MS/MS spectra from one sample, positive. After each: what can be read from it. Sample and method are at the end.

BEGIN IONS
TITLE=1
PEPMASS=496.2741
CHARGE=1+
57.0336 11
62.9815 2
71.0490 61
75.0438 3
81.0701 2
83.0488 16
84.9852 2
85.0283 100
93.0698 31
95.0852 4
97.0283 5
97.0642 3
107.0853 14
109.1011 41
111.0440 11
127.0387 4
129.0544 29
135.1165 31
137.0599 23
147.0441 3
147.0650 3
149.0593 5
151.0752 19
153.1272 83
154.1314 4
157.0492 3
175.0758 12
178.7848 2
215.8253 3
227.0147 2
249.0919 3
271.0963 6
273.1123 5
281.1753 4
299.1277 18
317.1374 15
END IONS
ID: C22H42NO11+; most likely C22H38O11 as [M+NH4]+. No structure assigned. Estimated probability 0.97. RT 499 s.
Fragment ions: m/z 57.0336 C3H5O+; m/z 71.0490 C4H7O+; m/z 83.0488 C5H7O+; m/z 85.0283 C4H5O2+; m/z 93.0698 C7H9+; m/z 95.0852 C7H11+; m/z 97.0283 C5H5O2+; m/z 107.0853 C8H11+; m/z 109.1011 C8H13+; m/z 111.0440 C6H7O2+; m/z 129.0544 C6H9O3+; m/z 135.1165 C10H15+; m/z 137.0599 C8H9O2+; m/z 149.0593 C9H9O2+; m/z 151.0752 C9H11O2+; m/z 153.1272 C10H17O+; m/z 175.0758 C11H11O2+; m/z 271.0963 C16H15O4+

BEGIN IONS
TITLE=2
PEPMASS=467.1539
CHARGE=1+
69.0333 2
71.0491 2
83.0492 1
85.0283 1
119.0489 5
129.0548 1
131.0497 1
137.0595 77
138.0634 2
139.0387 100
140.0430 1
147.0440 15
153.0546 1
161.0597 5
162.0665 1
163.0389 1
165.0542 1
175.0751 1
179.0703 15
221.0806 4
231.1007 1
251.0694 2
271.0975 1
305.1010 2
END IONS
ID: Composition C22H27O11+; not identified further. Estimated probability 1.00. RT 480 s.
Fragment ions: m/z 119.0489 C8H7O+; m/z 137.0595 C8H9O2+; m/z 139.0387 C7H7O3+; m/z 147.0440 C9H7O2+; m/z 161.0597 C10H9O2+; m/z 179.0703 C10H11O3+; m/z 221.0806 C12H13O4+

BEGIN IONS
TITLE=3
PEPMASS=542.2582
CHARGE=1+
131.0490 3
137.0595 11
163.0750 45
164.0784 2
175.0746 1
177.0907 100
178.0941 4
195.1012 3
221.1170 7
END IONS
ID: C26H40NO11+; most likely C26H36O11 as [M+NH4]+. No structure assigned. Estimated probability 0.98. RT 495 s.
Fragment ions: m/z 137.0595 C8H9O2+; m/z 163.0750 C10H11O2+; m/z 177.0907 C11H13O2+; m/z 221.1170 C13H17O3+

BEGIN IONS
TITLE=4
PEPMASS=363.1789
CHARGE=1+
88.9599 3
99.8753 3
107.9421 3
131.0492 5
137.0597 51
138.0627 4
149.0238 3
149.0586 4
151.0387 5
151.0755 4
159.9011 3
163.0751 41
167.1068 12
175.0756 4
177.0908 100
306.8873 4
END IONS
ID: C20H27O6+; most likely C20H26O6 as [M+H]+. No structure assigned. Estimated probability 0.97. RT 500 s.
Fragment ions: m/z 131.0492 C9H7O+; m/z 137.0597 C8H9O2+; m/z 151.0387 C8H7O3+; m/z 163.0751 C10H11O2+; m/z 167.1068 C10H15O2+; m/z 175.0756 C11H11O2+; m/z 177.0908 C11H13O2+

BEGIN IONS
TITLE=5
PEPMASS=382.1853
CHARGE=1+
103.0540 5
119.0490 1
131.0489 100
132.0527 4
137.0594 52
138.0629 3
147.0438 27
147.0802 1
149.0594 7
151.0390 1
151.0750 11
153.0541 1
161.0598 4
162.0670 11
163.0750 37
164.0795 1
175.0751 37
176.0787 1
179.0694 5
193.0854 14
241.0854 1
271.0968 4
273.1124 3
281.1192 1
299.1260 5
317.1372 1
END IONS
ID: C19H28NO7+; most likely C19H24O7 as [M+NH4]+. No structure assigned. Estimated probability 0.99. RT 518 s.
Candidates for C19H24O7 [M+NH4]+, with the chance of each: COc1cc(C(O)C(CO)Oc2ccc(CCCO)cc2O)ccc1O (0.21); other (0.79)
Fragment ions: m/z 103.0540 C8H7+; m/z 131.0489 C9H7O+; m/z 137.0594 C8H9O2+; m/z 147.0438 C9H7O2+; m/z 149.0594 C9H9O2+; m/z 151.0750 C9H11O2+; m/z 161.0598 C10H9O2+; m/z 162.0670 C10H10O2+•; m/z 163.0750 C10H11O2+; m/z 175.0751 C11H11O2+; m/z 179.0694 C10H11O3+; m/z 193.0854 C11H13O3+; m/z 271.0968 C16H15O4+

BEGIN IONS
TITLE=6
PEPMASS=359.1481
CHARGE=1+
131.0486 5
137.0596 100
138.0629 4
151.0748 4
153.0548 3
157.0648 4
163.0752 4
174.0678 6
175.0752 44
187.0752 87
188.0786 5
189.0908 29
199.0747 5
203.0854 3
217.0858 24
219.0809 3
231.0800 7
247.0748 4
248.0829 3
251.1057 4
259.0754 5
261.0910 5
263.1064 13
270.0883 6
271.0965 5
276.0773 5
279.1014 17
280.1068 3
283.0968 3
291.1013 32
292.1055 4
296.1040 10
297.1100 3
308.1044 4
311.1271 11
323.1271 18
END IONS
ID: C20H22O6, [M+H]+: pinoresinol or an isomer (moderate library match). COc1cc(C2OCC3C(c4ccc(O)c(OC)c4)OCC23)ccc1O. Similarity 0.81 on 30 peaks. RT 492 s.
Fragment ions: m/z 137.0596 C8H9O2+; m/z 151.0748 C9H11O2+; m/z 157.0648 C11H9O+; m/z 175.0752 C11H11O2+; m/z 187.0752 C12H11O2+; m/z 189.0908 C12H13O2+; m/z 199.0747 C13H11O2+; m/z 217.0858 C13H13O3+; m/z 231.0800 C17H11O+; m/z 247.0748 C17H11O2+; m/z 251.1057 C17H15O2+; m/z 259.0754 C18H11O2+; m/z 263.1064 C18H15O2+ loss of C2H8O4; m/z 271.0965 C16H15O4+ loss of C4H8O2; m/z 279.1014 C18H15O3+ loss of C2H8O3; m/z 283.0968 C17H15O4+ loss of C3H8O2; m/z 291.1013 C19H15O3+ loss of CH8O3; m/z 311.1271 C19H19O4+ loss of CH4O2; m/z 323.1271 C20H19O4+ loss of 2 H2O

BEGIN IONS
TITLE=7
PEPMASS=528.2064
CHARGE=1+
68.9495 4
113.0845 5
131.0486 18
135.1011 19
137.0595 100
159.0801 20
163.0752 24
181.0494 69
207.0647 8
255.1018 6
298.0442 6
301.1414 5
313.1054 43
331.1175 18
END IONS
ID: C24H34NO12+; most likely C24H30O12 as [M+NH4]+. No structure assigned. Estimated probability 0.97. RT 484 s.
Fragment ions: m/z 131.0486 C9H7O+; m/z 135.1011 C6H15O3+; m/z 137.0595 C8H9O2+; m/z 159.0801 C11H11O+; m/z 163.0752 C10H11O2+; m/z 181.0494 C9H9O4+; m/z 207.0647 C11H11O4+; m/z 255.1018 C16H15O3+; m/z 331.1175 C18H19O6+

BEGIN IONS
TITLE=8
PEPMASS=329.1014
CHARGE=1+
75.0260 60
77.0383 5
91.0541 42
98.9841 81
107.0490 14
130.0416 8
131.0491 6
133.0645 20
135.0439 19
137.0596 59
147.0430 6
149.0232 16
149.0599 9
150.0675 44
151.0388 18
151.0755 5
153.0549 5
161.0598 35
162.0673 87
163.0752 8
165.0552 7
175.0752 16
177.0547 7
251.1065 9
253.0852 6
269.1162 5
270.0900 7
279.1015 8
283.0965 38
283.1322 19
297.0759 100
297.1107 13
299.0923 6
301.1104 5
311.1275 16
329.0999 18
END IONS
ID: Composition C18H17O6+; not identified further. Estimated probability 0.94. RT 496 s.
Fragment ions: m/z 77.0383 C6H5+; m/z 91.0541 C7H7+; m/z 107.0490 C7H7O+; m/z 131.0491 C9H7O+; m/z 133.0645 C9H9O+; m/z 135.0439 C8H7O2+; m/z 137.0596 C8H9O2+; m/z 147.0430 C9H7O2+; m/z 149.0232 C8H5O3+; m/z 149.0599 C9H9O2+; m/z 150.0675 C9H10O2+•; m/z 151.0388 C8H7O3+; m/z 151.0755 C9H11O2+; m/z 153.0549 C8H9O3+; m/z 161.0598 C10H9O2+; m/z 162.0673 C10H10O2+•; m/z 163.0752 C10H11O2+; m/z 165.0552 C9H9O3+; m/z 175.0752 C11H11O2+; m/z 177.0547 C10H9O3+; m/z 251.1065 C17H15O2+ loss of CH2O4; m/z 253.0852 C16H13O3+ loss of C2H4O3; m/z 283.0965 C17H15O4+ loss of CH2O2; m/z 297.0759 C17H13O5+ loss of CH4O; m/z 329.0999 precursor

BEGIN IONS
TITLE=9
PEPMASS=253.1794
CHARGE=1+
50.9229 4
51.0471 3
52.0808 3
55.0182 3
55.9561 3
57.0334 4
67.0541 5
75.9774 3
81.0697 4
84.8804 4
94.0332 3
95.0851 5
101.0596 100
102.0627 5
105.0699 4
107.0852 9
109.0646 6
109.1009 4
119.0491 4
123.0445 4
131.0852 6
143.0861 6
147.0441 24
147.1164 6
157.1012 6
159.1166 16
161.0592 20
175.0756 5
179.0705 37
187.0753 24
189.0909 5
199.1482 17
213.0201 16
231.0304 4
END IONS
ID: Composition C15H25O3+; not identified further. Estimated probability 0.95. RT 506 s.
Fragment ions: m/z 67.0541 C5H7+; m/z 95.0851 C7H11+; m/z 101.0596 C5H9O2+; m/z 107.0852 C8H11+; m/z 109.0646 C7H9O+; m/z 119.0491 C8H7O+; m/z 123.0445 C7H7O2+; m/z 131.0852 C10H11+; m/z 147.1164 C11H15+; m/z 157.1012 C12H13+ loss of C3H12O3; m/z 159.1166 C12H15+ loss of C3H10O3; m/z 199.1482 C15H19+ loss of 3 H2O

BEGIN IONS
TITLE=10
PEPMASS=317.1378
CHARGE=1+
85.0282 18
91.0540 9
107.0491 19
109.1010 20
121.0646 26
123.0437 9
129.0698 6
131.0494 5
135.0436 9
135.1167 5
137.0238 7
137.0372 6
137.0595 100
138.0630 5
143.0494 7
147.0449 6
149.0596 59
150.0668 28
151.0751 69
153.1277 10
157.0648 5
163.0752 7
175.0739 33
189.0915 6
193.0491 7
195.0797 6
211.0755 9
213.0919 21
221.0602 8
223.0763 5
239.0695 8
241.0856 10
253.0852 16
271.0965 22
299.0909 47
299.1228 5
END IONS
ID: C18H21O5+; most likely C18H20O5 as [M+H]+. No structure assigned. Estimated probability 0.90. RT 498 s.
Fragment ions: m/z 85.0282 C4H5O2+; m/z 91.0540 C7H7+; m/z 107.0491 C7H7O+; m/z 109.1010 C8H13+; m/z 121.0646 C8H9O+; m/z 123.0437 C7H7O2+; m/z 129.0698 C10H9+; m/z 131.0494 C9H7O+; m/z 135.0436 C8H7O2+; m/z 135.1167 C10H15+; m/z 137.0238 C7H5O3+; m/z 137.0595 C8H9O2+; m/z 143.0494 C10H7O+; m/z 147.0449 C9H7O2+; m/z 149.0596 C9H9O2+; m/z 150.0668 C9H10O2+•; m/z 151.0751 C9H11O2+; m/z 153.1277 C10H17O+; m/z 157.0648 C11H9O+; m/z 163.0752 C10H11O2+; m/z 189.0915 C12H13O2+; m/z 193.0491 C10H9O4+; m/z 195.0797 C14H11O+; m/z 211.0755 C14H11O2+; m/z 221.0602 C15H9O2+ loss of C3H12O3; m/z 239.0695 C15H11O3+ loss of C3H10O2; m/z 241.0856 C15H13O3+ loss of C3H8O2; m/z 253.0852 C16H13O3+ loss of C2H8O2; m/z 271.0965 C16H15O4+ loss of C2H6O

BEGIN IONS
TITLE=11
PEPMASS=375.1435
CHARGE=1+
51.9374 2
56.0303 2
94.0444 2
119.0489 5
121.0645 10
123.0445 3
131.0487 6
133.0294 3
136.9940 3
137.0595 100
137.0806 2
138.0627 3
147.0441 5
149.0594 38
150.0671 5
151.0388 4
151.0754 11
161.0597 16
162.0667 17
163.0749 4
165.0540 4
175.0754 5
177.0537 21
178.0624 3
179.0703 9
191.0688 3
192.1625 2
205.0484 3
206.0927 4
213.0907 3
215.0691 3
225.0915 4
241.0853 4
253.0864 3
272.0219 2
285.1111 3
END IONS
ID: C20H23O7+; most likely C20H22O7 as [M+H]+. No structure assigned. Estimated probability 0.84. RT 517 s.
Candidates for C20H22O7 [M+H]+, with the chance of each: Erythro-Guaiacylglycerol-beta-coniferyl aldehyde ether, COc1cc(C(O)C(CO)Oc2ccc(C=CC=O)cc2OC)ccc1O (0.07); COc1cc(C(Oc2ccc(C=CC=O)cc2OC)C(O)CO)ccc1O (0.03); other (0.90)
Fragment ions: m/z 119.0489 C8H7O+; m/z 121.0645 C8H9O+; m/z 131.0487 C9H7O+; m/z 137.0595 C8H9O2+; m/z 147.0441 C9H7O2+; m/z 149.0594 C9H9O2+; m/z 151.0388 C8H7O3+; m/z 151.0754 C9H11O2+; m/z 161.0597 C10H9O2+; m/z 162.0667 C10H10O2+•; m/z 165.0540 C9H9O3+; m/z 175.0754 C11H11O2+; m/z 177.0537 C10H9O3+; m/z 179.0703 C10H11O3+; m/z 225.0915 C15H13O2+; m/z 241.0853 C15H13O3+

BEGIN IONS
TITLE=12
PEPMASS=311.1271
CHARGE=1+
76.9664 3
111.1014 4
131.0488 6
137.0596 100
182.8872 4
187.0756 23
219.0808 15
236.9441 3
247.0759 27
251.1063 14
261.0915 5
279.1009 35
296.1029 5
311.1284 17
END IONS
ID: Composition C19H19O4+; not identified further. Estimated probability 0.99. RT 486 s.
Fragment ions: m/z 131.0488 C9H7O+; m/z 137.0596 C8H9O2+; m/z 187.0756 C12H11O2+; m/z 219.0808 C16H11O+ loss of C3H8O3; m/z 247.0759 C17H11O2+ loss of C2H8O2; m/z 251.1063 C17H15O2+ loss of C2H4O2; m/z 261.0915 C18H13O2+ loss of CH6O2; m/z 279.1009 C18H15O3+ loss of CH4O; m/z 311.1284 precursor

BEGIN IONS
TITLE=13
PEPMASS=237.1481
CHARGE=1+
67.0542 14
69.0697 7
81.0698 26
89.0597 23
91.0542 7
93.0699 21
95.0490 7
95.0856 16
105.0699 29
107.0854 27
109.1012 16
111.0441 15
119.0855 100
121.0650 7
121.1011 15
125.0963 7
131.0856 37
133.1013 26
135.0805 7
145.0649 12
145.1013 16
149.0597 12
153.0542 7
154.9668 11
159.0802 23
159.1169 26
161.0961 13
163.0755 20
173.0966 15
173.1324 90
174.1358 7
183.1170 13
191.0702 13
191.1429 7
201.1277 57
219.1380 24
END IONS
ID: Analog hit: Damsin | C=C1C(=O)OC2C1CCC(C)C1CCC(=O)C12C | [M+H]+ | delta -12.0000 | -C. Ion C14H21O3+, neutral C14H20O3. Treat the relationship as a lead only. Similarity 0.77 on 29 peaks. RT 495 s.
Fragment ions: m/z 67.0542 C5H7+; m/z 69.0697 C5H9+; m/z 81.0698 C6H9+; m/z 91.0542 C7H7+; m/z 93.0699 C7H9+; m/z 95.0856 C7H11+; m/z 105.0699 C8H9+; m/z 107.0854 C8H11+; m/z 109.1012 C8H13+; m/z 119.0855 C9H11+; m/z 121.0650 C8H9O+; m/z 121.1011 C9H13+; m/z 125.0963 C8H13O+; m/z 131.0856 C10H11+; m/z 133.1013 C10H13+; m/z 135.0805 C9H11O+; m/z 145.1013 C11H13+ loss of C3H8O3; m/z 149.0597 C9H9O2+ loss of C5H12O; m/z 159.0802 C11H11O+ loss of C3H10O2; m/z 159.1169 C12H15+ loss of C2H6O3; m/z 161.0961 C11H13O+ loss of C3H8O2; m/z 163.0755 C10H11O2+ loss of C4H10O; m/z 173.0966 C12H13O+ loss of C2H8O2; m/z 173.1324 C13H17+ loss of CH2O2 + H2O; m/z 183.1170 C14H15+ loss of 3 H2O; m/z 191.1429 C13H19O+ loss of CH2O2; m/z 201.1277 C14H17O+ loss of 2 H2O; m/z 219.1380 C14H19O2+ loss of H2O

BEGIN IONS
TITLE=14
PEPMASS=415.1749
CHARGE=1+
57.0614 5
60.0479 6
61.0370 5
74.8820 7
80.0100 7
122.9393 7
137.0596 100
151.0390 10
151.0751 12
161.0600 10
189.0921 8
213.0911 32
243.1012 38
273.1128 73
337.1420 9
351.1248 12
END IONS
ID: C23H27O7+; most likely C23H26O7 as [M+H]+. No structure assigned. Estimated probability 0.82. RT 494 s.
Fragment ions: m/z 137.0596 C8H9O2+; m/z 151.0390 C8H7O3+; m/z 151.0751 C9H11O2+; m/z 161.0600 C10H9O2+; m/z 213.0911 C14H13O2+; m/z 243.1012 C15H15O3+; m/z 273.1128 C16H17O4+; m/z 337.1420 C21H21O4+ loss of C2H6O3

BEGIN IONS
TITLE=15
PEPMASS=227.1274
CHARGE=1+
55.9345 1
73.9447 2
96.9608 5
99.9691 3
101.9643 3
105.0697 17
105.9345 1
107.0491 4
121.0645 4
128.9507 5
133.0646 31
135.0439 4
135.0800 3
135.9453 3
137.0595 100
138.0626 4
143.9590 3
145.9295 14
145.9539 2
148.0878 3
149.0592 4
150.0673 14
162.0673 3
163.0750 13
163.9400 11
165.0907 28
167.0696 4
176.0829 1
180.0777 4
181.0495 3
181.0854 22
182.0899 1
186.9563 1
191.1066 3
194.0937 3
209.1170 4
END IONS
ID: C12H19O4+; most likely C12H18O4 as [M+H]+. No structure assigned. Estimated probability 0.97. RT 508 s.
Fragment ions: m/z 105.0697 C8H9+; m/z 121.0645 C8H9O+; m/z 133.0646 C9H9O+ loss of C3H10O3; m/z 137.0595 C8H9O2+ loss of C4H10O2; m/z 150.0673 C9H10O2+•; m/z 163.0750 C10H11O2+ loss of C2H8O2; m/z 165.0907 C10H13O2+ loss of C2H6O2; m/z 167.0696 C9H11O3+ loss of C3H8O; m/z 181.0854 C10H13O3+ loss of C2H6O; m/z 209.1170 C12H17O3+ loss of H2O

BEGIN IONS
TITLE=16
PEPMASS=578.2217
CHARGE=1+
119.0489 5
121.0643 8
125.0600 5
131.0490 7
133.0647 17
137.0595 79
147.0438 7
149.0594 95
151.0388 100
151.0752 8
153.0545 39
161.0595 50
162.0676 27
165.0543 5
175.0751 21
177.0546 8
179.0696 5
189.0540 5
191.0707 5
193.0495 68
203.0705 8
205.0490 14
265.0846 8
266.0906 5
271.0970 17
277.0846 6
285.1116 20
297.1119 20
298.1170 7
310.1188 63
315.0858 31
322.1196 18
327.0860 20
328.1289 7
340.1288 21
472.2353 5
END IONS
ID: C28H36NO12+; most likely C28H32O12 as [M+NH4]+. No structure assigned. Estimated probability 0.99. RT 516 s.
Candidates for C28H32O12 [M+NH4]+, with the chance of each: COc1cc(C(O)C(CO)Oc2ccc(C(O)C(CO)Oc3ccc(C(=O)O)cc3OC)cc2OC)ccc1O (in silico) (0.12); other (0.88)
Fragment ions: m/z 119.0489 C8H7O+; m/z 121.0643 C8H9O+; m/z 125.0600 C7H9O2+; m/z 131.0490 C9H7O+; m/z 133.0647 C9H9O+; m/z 137.0595 C8H9O2+; m/z 147.0438 C9H7O2+; m/z 149.0594 C9H9O2+; m/z 151.0388 C8H7O3+; m/z 151.0752 C9H11O2+; m/z 153.0545 C8H9O3+; m/z 161.0595 C10H9O2+; m/z 162.0676 C10H10O2+•; m/z 165.0543 C9H9O3+; m/z 175.0751 C11H11O2+; m/z 177.0546 C10H9O3+; m/z 179.0696 C10H11O3+; m/z 189.0540 C11H9O3+; m/z 191.0707 C11H11O3+; m/z 193.0495 C10H9O4+; m/z 203.0705 C12H11O3+; m/z 205.0490 C11H9O4+; m/z 265.0846 C17H13O3+; m/z 271.0970 C16H15O4+; m/z 277.0846 C18H13O3+; m/z 285.1116 C17H17O4+; m/z 297.1119 C18H17O4+; m/z 310.1188 C19H18O4+•; m/z 315.0858 C17H15O6+; m/z 322.1196 C20H18O4+•; m/z 327.0860 C18H15O6+

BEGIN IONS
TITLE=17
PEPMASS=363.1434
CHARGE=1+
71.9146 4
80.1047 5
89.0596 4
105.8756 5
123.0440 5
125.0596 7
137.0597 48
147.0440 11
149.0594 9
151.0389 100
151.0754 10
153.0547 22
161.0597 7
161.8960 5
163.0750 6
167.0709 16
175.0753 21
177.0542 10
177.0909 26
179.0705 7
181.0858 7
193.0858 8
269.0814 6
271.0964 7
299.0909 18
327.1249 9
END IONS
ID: C19H23O7+; most likely C19H22O7 as [M+H]+. No structure assigned. Estimated probability 0.98. RT 511 s.
Candidates for C19H22O7 [M+H]+, with the chance of each: COc1cc(C2OCC(O)(c3ccc(O)c(OC)c3)C2CO)ccc1O (0.17); COc1cc(C(=O)C(CO)Oc2ccc(CCCO)cc2O)ccc1O (in silico) (0.11); other (0.72)
Fragment ions: m/z 89.0596 C4H9O2+; m/z 123.0440 C7H7O2+; m/z 125.0596 C7H9O2+; m/z 137.0597 C8H9O2+; m/z 147.0440 C9H7O2+; m/z 149.0594 C9H9O2+; m/z 151.0389 C8H7O3+; m/z 151.0754 C9H11O2+; m/z 153.0547 C8H9O3+; m/z 161.0597 C10H9O2+; m/z 163.0750 C10H11O2+; m/z 167.0709 C9H11O3+; m/z 175.0753 C11H11O2+; m/z 177.0542 C10H9O3+; m/z 177.0909 C11H13O2+; m/z 179.0705 C10H11O3+; m/z 181.0858 C10H13O3+; m/z 193.0858 C11H13O3+; m/z 269.0814 C16H13O4+ loss of C3H10O3; m/z 271.0964 C16H15O4+ loss of C3H8O3; m/z 299.0909 C17H15O5+ loss of C2H8O2

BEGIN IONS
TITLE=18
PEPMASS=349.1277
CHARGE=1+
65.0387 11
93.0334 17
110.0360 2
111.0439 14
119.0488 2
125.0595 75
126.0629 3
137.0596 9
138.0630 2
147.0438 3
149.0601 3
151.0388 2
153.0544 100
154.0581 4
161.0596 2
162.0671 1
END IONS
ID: C18H21O7+; most likely C18H20O7 as [M+H]+. No structure assigned. Estimated probability 0.86. RT 511 s.
Candidates for C18H20O7 [M+H]+, with the chance of each: COc1cc(C(O)C(CO)Oc2ccc(C=O)cc2OC)ccc1O (0.17); COc1cc(C2Oc3cc(CO)cc(OC)c3OC2CO)ccc1O (0.05); other (0.78)
Fragment ions: m/z 65.0387 C5H5+; m/z 93.0334 C6H5O+; m/z 111.0439 C6H7O2+; m/z 125.0595 C7H9O2+; m/z 137.0596 C8H9O2+; m/z 153.0544 C8H9O3+

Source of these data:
Listed for the study as a whole: Aspergillaceae sp., Meruliaceae sp.
Acquired on: Q Exactive Plus
Study design: Thirty wood species were naturally inoculated, wetted and held at high humidity to study microbial growth. Ethanol swab extracts of the microbial growth (SE) and methanol/water extracts of unwetted wood shavings (WS) were analysed by LC-MS/MS to relate wood chemistry to microbial growth.
Sample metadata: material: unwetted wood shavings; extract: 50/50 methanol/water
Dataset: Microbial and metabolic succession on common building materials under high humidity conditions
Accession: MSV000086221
